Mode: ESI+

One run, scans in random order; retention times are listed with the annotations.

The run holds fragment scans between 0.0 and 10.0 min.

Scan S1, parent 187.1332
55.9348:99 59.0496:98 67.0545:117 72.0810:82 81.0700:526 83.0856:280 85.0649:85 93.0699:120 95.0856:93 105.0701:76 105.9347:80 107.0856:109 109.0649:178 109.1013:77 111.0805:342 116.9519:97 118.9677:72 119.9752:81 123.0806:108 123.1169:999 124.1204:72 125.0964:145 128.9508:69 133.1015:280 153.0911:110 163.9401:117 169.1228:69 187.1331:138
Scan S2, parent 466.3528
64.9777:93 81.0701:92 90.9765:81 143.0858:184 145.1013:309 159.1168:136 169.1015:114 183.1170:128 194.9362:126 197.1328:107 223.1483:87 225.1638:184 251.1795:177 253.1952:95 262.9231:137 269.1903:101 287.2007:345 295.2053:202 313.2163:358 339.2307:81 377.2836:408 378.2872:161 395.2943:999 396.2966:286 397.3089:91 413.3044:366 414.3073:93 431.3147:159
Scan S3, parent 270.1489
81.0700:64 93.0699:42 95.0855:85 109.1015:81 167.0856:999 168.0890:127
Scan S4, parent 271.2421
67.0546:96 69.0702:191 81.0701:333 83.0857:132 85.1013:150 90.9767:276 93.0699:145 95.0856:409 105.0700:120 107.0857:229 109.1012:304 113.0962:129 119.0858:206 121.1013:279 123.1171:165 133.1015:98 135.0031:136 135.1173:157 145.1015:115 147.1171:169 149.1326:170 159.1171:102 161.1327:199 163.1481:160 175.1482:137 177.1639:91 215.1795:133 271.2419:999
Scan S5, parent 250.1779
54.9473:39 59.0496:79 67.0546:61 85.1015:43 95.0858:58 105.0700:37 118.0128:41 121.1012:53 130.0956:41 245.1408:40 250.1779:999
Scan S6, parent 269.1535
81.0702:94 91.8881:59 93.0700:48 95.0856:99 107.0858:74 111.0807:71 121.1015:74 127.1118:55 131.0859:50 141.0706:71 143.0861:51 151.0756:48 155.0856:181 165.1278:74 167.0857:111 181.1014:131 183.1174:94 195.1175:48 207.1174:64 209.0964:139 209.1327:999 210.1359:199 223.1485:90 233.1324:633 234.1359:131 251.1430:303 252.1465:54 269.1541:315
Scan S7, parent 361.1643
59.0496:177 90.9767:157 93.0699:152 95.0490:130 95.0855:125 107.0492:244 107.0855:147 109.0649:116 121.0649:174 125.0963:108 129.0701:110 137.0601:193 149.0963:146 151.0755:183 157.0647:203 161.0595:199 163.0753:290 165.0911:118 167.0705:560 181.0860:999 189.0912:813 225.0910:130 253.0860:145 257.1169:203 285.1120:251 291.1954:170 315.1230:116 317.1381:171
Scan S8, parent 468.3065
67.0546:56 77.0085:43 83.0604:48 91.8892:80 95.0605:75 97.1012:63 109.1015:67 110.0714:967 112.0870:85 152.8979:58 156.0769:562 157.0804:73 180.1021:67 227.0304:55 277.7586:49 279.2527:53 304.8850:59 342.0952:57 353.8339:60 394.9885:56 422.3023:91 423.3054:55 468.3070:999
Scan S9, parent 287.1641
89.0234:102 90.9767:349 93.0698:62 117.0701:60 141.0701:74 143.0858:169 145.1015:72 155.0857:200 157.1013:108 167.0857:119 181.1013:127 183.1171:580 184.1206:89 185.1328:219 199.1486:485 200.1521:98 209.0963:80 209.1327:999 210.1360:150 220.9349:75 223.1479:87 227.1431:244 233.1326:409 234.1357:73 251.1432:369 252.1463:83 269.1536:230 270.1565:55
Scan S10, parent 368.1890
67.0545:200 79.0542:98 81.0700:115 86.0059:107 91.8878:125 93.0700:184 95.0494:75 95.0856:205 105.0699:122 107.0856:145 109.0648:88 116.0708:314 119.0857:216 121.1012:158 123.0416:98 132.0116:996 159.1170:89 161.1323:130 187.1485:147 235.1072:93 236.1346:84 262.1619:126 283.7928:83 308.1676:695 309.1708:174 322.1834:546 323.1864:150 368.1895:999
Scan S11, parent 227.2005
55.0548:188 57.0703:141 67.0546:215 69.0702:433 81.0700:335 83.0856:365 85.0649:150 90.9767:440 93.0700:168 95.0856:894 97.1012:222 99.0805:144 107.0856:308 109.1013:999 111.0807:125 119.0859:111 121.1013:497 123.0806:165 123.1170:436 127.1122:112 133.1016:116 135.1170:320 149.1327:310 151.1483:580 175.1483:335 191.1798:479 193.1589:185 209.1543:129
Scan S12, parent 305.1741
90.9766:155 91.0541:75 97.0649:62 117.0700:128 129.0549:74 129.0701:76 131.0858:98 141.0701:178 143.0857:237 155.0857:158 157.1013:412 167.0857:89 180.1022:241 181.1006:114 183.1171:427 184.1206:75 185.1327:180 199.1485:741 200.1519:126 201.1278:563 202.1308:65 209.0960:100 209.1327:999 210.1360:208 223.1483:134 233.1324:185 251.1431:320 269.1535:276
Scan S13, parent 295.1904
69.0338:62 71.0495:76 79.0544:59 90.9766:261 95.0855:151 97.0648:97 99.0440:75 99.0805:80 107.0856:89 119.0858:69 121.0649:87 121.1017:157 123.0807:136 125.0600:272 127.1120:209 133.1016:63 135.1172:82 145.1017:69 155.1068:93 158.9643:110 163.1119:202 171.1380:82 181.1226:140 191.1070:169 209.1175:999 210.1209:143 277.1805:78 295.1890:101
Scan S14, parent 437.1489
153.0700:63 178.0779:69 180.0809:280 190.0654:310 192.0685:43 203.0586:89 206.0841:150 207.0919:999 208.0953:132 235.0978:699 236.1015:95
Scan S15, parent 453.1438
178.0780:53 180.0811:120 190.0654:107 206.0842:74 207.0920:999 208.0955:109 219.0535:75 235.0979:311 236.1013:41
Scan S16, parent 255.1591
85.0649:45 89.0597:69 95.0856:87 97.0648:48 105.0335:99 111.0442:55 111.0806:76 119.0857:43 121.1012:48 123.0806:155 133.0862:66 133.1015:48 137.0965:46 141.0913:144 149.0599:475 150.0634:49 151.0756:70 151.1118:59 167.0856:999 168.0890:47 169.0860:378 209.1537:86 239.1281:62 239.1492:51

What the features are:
S1 (187.1332): Fragments: 123.1169 C9H15+, 111.0805 C7H11O+, 81.0700 C6H9+. Composition C10H19O3+; not identified further. Retention 206 s.
S2 (466.3528): Ion C27H48NO5+, likely [M+NH4]+ of C27H44O5; structure open. Class: Steroids and steroid derivatives. Retention 283 s.
Ranked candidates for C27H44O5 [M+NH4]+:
- 3alpha,12alpha-Dihydroxy-7-oxo-5beta-cholestan-26-oic acid, CC(CCCC(C)C1CCC2C3C(=O)CC4CC(O)CCC4(C)C3CC(O)C12C)C(=O)O, p=0.15
- CC1(C)CCC(C(C)(O)C2CCC3(O)C4=CCC5CC(O)C(O)CC5(C)C4CCC23C)O1, p=0.04
- other, p=0.81
S3 (270.1489): Composition C17H20NO2+; not identified further. Retention 263 s.
S4 (271.2421): Composition C20H31+; not identified further. Retention 331 s.
S5 (250.1779): Composition C13H25NNaO2+; not identified further. This ion alone may not settle the call. Retention 260 s.
S6 (269.1535): Composition C18H21O2+; not identified further. Retention 225 s.
S7 (361.1643): Composition C20H25O6+; not identified further. Retention 194 s.
S8 (468.3065): Fragment formulas: 422.3023 C23H40N3O4+, 156.0769 C6H10N3O2+, 112.0870 C5H10N3+, 110.0714 C5H8N3+. Ion C24H42N3O6+, likely [M+H]+ of C24H41N3O6; structure open. Class: Carboxylic acids and derivatives. Retention 199 s.
S9 (287.1641): Composition C18H23O3+; not identified further. Retention 219 s.
S10 (368.1890): Assigned ions: 322.1834 C18H28NO2S+, 308.1676 C17H26NO2S+, 132.0116 C4H6NO2S+, 119.0857 C9H11+, 116.0708 C5H10NO2+, 95.0856 C7H11+. Ion C19H30NO4S+, likely [M+H]+ of C19H29NO4S; structure open. Retention 240 s.
S11 (227.2005): Ion C14H27O2+, likely [M+H]+ of C14H26O2; structure open. Retention 296 s.
S12 (305.1741): Ion C18H25O4+, likely [M+H]+ of C18H24O4; structure open. Retention 219 s.
S13 (295.1904): Assigned ions: 209.1175 C12H17O3+, 125.0600 C7H9O2+. Composition C17H27O4+; not identified further. Retention 216 s.
S14 (437.1489): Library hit: Losartan carboxylic acid; C22H21ClN6O2; [M+H]+; CCCCc1nc(Cl)c(C(=O)O)n1Cc1ccc(-c2ccccc2-c2nn[nH]n2)cc1. (Benzenoids / Benzene and substituted derivatives). Retention 257 s.
S15 (453.1438): Composition C22H22ClN6O3+; not identified further. Retention 208 s.
S16 (255.1591): Composition C14H23O4+; not identified further. Retention 200 s.
